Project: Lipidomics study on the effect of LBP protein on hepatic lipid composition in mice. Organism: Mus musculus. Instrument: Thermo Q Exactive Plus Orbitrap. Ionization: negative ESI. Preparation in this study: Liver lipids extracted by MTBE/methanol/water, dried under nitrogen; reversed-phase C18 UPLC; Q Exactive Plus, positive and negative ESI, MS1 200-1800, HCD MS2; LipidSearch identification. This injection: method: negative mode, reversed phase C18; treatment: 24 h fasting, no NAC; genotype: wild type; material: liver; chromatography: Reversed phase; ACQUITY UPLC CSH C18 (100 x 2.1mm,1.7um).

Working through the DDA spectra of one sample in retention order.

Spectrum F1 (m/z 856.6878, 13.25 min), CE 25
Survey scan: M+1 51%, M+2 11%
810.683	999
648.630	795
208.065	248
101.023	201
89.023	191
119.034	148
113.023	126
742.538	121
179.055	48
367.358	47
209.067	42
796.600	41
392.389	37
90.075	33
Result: The ion is C49H94NO10-. Confidence 0.99.
Assigned peaks: 101.023 C4H5O3-; 119.034 C4H7O4-; 179.055 C6H11O6-; 367.358 C24H47O2-; 648.630 C42H82NO3-; 810.683 C48H92NO8- loss of CH2O2

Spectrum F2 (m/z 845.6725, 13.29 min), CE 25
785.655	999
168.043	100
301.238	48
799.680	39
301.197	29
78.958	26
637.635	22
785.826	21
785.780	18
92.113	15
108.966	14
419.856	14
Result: [M+HCOO]- of SM 41:1;O2, C46H93N2O6P (rule-based lipid annotation).
Assigned peaks: 168.043 C4H11NO4P-; 301.238 C17H33O4-; 785.655 C45H90N2O6P- loss of C2H4O2

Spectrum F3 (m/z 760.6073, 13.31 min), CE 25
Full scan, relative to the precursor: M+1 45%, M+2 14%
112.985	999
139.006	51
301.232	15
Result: Lipid Cer 42:2;O2 (C42H81NO3, [M+CF3COO]-); chains and positions are not fixed. This ion alone may not settle the call. Confidence 0.91.
Assigned peaks: 112.985 C2F3O2-

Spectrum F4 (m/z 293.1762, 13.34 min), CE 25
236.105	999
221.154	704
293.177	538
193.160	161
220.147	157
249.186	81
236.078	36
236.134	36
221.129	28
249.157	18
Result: The ion is C17H25O4-. Confidence 1.00.
Assigned peaks: 193.160 C13H21O-; 220.147 C14H20O2-•; 221.154 C14H21O2- loss of C3H4O2; 236.105 C13H16O4-•; 249.186 C16H25O2- loss of CO2; 293.177 C17H25O4- precursor

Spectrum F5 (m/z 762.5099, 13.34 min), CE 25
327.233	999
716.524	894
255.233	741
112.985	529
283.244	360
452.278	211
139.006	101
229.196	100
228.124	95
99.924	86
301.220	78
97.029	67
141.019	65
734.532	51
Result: [M-H]- of PE 16:0_22:6, C43H74NO8P (rule-based lipid annotation).
Assigned peaks: 97.029 C5H5O2-; 141.019 C6H5O4-; 228.124 C11H18NO4-; 229.196 C17H25-; 255.233 C16H31O2-; 327.233 C22H31O2-; 452.278 C21H43NO7P-

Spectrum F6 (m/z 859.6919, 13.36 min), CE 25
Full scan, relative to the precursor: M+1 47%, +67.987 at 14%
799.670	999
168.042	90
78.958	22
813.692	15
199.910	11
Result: [M+HCOO]- of SM 42:1;O2, C47H95N2O6P (rule-based lipid annotation).
Assigned peaks: 168.042 C4H11NO4P-; 799.670 C46H92N2O6P- loss of C2H4O2

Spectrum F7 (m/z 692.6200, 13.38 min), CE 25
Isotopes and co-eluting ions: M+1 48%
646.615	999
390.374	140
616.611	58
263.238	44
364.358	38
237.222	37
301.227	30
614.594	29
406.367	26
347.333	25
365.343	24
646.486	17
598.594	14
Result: The ion is C43H82NO5-. Class: Sphingolipids. Confidence 1.00.
Assigned peaks: 263.238 C18H31O-; 390.374 C26H48NO-; 646.615 C42H80NO3- loss of CH2O2

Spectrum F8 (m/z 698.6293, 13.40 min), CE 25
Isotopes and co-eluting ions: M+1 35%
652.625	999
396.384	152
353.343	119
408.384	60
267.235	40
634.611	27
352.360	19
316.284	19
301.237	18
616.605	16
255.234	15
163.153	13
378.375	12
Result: The ion is C42H84NO6-. Class: Sphingolipids. Confidence 1.00.
Assigned peaks: 353.343 C23H45O2-; 396.384 C25H50NO2-; 408.384 C26H50NO2-; 652.625 C41H82NO4- loss of CH2O2

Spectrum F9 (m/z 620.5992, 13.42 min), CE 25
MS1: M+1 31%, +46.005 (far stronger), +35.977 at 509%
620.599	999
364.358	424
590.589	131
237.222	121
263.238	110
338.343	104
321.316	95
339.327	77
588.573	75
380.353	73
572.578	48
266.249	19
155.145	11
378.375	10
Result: Level 3: C40H79NO3 | [M-H]- | Cer 40:1;O2 or isomer. (ceramide).
Assigned peaks: 237.222 C16H29O-; 263.238 C18H31O-; 321.316 C22H41O-; 338.343 C22H44NO-; 339.327 C22H43O2-; 364.358 C24H46NO-; 380.353 C24H46NO2-; 572.578 C39H74NO- loss of CH4O2; 588.573 C39H74NO2- loss of CH4O; 590.589 C39H76NO2- loss of CH2O; 620.599 C40H78NO3- precursor

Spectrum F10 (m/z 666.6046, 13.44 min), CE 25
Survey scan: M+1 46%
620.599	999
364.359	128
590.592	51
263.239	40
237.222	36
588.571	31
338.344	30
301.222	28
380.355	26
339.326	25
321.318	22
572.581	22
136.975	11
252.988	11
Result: The ion is C41H80NO5-. Class: Sphingolipids. Confidence 1.00.
Assigned peaks: 263.239 C18H31O-; 364.359 C24H46NO-; 620.599 C40H78NO3- loss of CH2O2

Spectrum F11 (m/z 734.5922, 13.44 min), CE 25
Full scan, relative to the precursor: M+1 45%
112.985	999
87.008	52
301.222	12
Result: The ion is C42H81NNaO7-. This ion alone may not settle the call. Confidence 0.97.
Assigned peaks: 112.985 C2H2NaO4-

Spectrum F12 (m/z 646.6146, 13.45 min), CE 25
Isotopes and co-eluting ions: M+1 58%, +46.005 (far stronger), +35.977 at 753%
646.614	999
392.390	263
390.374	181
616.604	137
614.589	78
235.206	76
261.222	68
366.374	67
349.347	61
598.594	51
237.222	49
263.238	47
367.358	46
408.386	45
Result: The ion is C42H80NO3-. Confidence 1.00.
Assigned peaks: 235.206 C16H27O-; 237.222 C16H29O-; 261.222 C18H29O-; 263.238 C18H31O-; 349.347 C24H45O-; 366.374 C24H48NO-; 367.358 C24H47O2-; 390.374 C26H48NO-; 392.390 C26H50NO-; 598.594 C41H76NO- loss of CH4O2; 614.589 C41H76NO2- loss of CH4O; 616.604 C41H78NO2- loss of CH2O; 646.614 C42H80NO3- precursor

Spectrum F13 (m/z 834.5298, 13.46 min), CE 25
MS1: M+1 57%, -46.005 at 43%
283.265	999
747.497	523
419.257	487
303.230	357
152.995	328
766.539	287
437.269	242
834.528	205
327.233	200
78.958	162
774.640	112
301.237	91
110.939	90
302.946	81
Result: PS 18:0_22:6, C46H78NO10P, [M-H]-; phosphatidylserine by its class-specific fragments. Double-bond positions are not determined.
Assigned peaks: 152.995 C3H6O5P-; 283.265 C18H35O2-; 301.237 C17H33O4-; 327.233 C22H31O2-; 419.257 C21H40O6P-; 437.269 C28H37O4-; 747.497 C43H72O8P- loss of C3H5NO2; 834.528 C46H77NO10P- precursor

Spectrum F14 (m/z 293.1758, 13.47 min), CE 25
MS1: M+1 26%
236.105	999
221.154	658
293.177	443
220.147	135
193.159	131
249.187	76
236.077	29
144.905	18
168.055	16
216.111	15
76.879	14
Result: The ion is C17H25O4-. Confidence 1.00.
Assigned peaks: 193.159 C13H21O-; 220.147 C14H20O2-•; 221.154 C14H21O2- loss of C3H4O2; 236.105 C13H16O4-•; 249.187 C16H25O2- loss of CO2; 293.177 C17H25O4- precursor

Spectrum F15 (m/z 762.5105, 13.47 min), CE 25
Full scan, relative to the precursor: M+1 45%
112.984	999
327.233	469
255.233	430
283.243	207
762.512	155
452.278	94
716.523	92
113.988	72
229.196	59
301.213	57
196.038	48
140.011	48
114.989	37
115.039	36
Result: Fragments are those of a phosphatidylethanolamine. Mass fits PE 16:0_22:6, C43H74NO8P, as [M-H]-.
Assigned peaks: 196.038 C5H11NO5P-; 229.196 C17H25-; 255.233 C16H31O2-; 283.243 C21H31-; 327.233 C22H31O2-; 452.278 C21H43NO7P-; 762.512 C43H73NO8P- precursor

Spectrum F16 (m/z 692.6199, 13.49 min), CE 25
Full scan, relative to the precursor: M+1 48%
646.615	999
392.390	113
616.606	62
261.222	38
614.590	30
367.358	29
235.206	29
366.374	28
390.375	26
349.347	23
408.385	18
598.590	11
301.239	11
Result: The ion is C43H82NO5-. Confidence 1.00.
Assigned peaks: 392.390 C26H50NO-; 646.615 C42H80NO3- loss of CH2O2

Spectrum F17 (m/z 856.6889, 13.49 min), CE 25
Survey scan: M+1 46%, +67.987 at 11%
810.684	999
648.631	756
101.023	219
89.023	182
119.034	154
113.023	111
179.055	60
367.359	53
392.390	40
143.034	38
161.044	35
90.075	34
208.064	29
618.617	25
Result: The ion is C49H94NO10-. Confidence 0.99.
Assigned peaks: 101.023 C4H5O3-; 113.023 C5H5O3-; 119.034 C4H7O4-; 179.055 C6H11O6-; 367.359 C24H47O2-; 648.631 C42H82NO3-; 810.684 C48H92NO8- loss of CH2O2

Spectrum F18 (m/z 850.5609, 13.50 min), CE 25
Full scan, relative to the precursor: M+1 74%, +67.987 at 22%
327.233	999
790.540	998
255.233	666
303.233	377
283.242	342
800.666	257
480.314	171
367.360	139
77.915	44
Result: Head-group and chain ions give phosphatidylcholine: PC 16:0_22:6, C46H80NO8P, [M+HCOO]-.
Assigned peaks: 255.233 C16H31O2-; 283.242 C21H31-; 303.233 C20H31O2-; 327.233 C22H31O2-; 790.540 C45H77NO8P- loss of C2H4O2

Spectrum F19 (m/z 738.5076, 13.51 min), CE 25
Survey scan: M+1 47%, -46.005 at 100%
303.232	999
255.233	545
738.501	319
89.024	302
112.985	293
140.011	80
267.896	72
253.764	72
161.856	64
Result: Level 3: PE 16:0_20:4 | C41H74NO8P | [M-H]-.
Assigned peaks: 89.024 C3H5O3-; 140.011 C2H7NO4P-; 255.233 C16H31O2-; 303.232 C20H31O2-; 738.501 C41H73NO8P- precursor

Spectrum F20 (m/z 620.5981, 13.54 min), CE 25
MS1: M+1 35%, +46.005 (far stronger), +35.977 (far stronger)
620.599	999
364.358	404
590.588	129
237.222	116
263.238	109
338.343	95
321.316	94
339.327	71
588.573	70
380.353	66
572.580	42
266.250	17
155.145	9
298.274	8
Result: Level 3: C40H79NO3 | [M-H]- | Cer 40:1;O2 or isomer. (ceramide).
Assigned peaks: 237.222 C16H29O-; 263.238 C18H31O-; 298.274 C18H36NO2-; 321.316 C22H41O-; 338.343 C22H44NO-; 339.327 C22H43O2-; 364.358 C24H46NO-; 380.353 C24H46NO2-; 588.573 C39H74NO2- loss of CH4O; 590.588 C39H76NO2- loss of CH2O; 620.599 C40H78NO3- precursor

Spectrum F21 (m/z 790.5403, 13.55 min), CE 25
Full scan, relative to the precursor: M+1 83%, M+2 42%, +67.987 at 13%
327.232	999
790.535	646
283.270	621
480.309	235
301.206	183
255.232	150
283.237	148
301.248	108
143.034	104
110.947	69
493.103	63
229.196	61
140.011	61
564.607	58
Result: Likely formula C45H78NO8P ([M-H]-, ion C45H77NO8P-). Class: Glycerophospholipids. Confidence 0.96.
Assigned peaks: 140.011 C2H7NO4P-; 229.196 C17H25-; 255.232 C16H31O2-; 327.232 C22H31O2-; 480.309 C23H47NO7P-; 790.535 C45H77NO8P- precursor

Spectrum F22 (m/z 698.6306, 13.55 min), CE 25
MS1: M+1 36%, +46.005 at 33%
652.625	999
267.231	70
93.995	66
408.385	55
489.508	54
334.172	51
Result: The ion is C42H84NO6-. Class: Sphingolipids. Confidence 0.95.
Assigned peaks: 408.385 C26H50NO2-; 652.625 C41H82NO4- loss of CH2O2

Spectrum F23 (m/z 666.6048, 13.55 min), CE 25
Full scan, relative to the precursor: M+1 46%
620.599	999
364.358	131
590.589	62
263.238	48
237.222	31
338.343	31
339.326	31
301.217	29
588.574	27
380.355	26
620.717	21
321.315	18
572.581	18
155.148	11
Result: The ion is C41H80NO5-. Class: Sphingolipids. Confidence 1.00.
Assigned peaks: 263.238 C18H31O-; 364.358 C24H46NO-; 590.589 C39H76NO2- loss of C2H4O3; 620.599 C40H78NO3- loss of CH2O2

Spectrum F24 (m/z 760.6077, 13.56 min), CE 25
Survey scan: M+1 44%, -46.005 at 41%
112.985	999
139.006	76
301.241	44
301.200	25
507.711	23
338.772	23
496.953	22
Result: The ion is C44H81F3NO5-. This ion alone may not settle the call. Confidence 0.94.
Assigned peaks: 112.985 C2F3O2-

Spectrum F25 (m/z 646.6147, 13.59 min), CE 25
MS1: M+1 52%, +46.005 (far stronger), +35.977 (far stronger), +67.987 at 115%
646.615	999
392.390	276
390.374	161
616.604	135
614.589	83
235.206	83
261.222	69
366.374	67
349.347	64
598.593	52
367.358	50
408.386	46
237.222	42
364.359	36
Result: The ion is C42H80NO3-. Confidence 1.00.
Assigned peaks: 235.206 C16H27O-; 237.222 C16H29O-; 261.222 C18H29O-; 349.347 C24H45O-; 364.359 C24H46NO-; 366.374 C24H48NO-; 367.358 C24H47O2-; 390.374 C26H48NO-; 392.390 C26H50NO-; 598.593 C41H76NO- loss of CH4O2; 614.589 C41H76NO2- loss of CH4O; 616.604 C41H78NO2- loss of CH2O; 646.615 C42H80NO3- precursor

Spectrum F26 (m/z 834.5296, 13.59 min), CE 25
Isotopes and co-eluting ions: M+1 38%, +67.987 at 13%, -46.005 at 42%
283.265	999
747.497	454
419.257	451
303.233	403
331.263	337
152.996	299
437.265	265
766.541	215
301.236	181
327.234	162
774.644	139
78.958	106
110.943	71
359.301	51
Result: Lipid: PS 18:0_22:6 (C46H78NO10P, [M-H]-).
Assigned peaks: 152.996 C3H6O5P-; 283.265 C18H35O2-; 303.233 C20H31O2-; 331.263 C22H35O2-; 419.257 C21H40O6P-; 747.497 C43H72O8P- loss of C3H5NO2

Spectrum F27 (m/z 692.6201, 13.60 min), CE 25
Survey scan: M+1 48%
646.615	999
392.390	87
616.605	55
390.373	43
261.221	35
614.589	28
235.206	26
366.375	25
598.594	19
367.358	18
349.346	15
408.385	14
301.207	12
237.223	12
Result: The ion is C43H82NO5-. Confidence 1.00.
Assigned peaks: 390.373 C26H48NO-; 392.390 C26H50NO-; 616.605 C41H78NO2- loss of C2H4O3; 646.615 C42H80NO3- loss of CH2O2

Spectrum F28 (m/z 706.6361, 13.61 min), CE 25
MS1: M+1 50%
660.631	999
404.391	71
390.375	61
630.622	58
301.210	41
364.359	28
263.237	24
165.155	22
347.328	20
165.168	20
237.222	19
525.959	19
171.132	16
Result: The ion is C44H84NO5-. Class: Sphingolipids. Confidence 1.00.
Assigned peaks: 660.631 C43H82NO3- loss of CH2O2

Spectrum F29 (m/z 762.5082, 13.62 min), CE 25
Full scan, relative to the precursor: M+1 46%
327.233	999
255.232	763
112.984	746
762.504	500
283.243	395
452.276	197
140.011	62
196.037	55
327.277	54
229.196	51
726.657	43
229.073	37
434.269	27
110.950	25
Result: Head-group and chain ions give phosphatidylethanolamine: PE 16:0_22:6, C43H74NO8P, [M-H]-.
Assigned peaks: 140.011 C2H7NO4P-; 196.037 C5H11NO5P-; 229.196 C17H25-; 255.232 C16H31O2-; 283.243 C21H31-; 327.233 C22H31O2-; 762.504 C43H73NO8P- precursor

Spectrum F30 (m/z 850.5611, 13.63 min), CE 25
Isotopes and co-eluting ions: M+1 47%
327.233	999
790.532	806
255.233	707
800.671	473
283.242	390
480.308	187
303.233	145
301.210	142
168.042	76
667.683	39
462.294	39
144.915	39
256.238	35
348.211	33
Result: Lipid PC 38:6 (C46H80NO8P, [M+HCOO]-); chains and positions are not fixed. Confidence 0.97.
Assigned peaks: 168.042 C4H11NO4P-; 255.233 C16H31O2-; 283.242 C21H31-; 303.233 C20H31O2-; 327.233 C22H31O2-; 480.308 C23H47NO7P-

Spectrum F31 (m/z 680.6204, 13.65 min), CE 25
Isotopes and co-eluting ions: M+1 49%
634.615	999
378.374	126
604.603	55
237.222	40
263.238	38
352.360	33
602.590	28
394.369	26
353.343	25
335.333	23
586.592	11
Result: The ion is C42H82NO5-. Class: Sphingolipids. Confidence 1.00.
Assigned peaks: 237.222 C16H29O-; 378.374 C25H48NO-; 604.603 C40H78NO2- loss of C2H4O3; 634.615 C41H80NO3- loss of CH2O2

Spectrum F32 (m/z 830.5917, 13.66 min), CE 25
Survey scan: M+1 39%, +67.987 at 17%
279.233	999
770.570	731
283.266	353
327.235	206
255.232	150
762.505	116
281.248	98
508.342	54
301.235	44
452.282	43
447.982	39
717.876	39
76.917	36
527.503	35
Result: Likely formula C44H84NO8P ([M+HCOO]-, ion C45H85NO10P-). Class: Glycerophospholipids. Confidence 0.96.
Assigned peaks: 255.232 C16H31O2-; 279.233 C18H31O2-; 281.248 C18H33O2-; 508.342 C25H51NO7P-; 770.570 C43H81NO8P- loss of C2H4O2

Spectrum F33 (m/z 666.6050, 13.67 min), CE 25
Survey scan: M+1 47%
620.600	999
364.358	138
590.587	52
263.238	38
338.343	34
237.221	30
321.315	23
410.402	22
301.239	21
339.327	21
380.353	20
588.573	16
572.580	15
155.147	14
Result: The ion is C41H80NO5-. Class: Sphingolipids. Confidence 1.00.
Assigned peaks: 364.358 C24H46NO-; 590.587 C39H76NO2- loss of C2H4O3; 620.600 C40H78NO3- loss of CH2O2
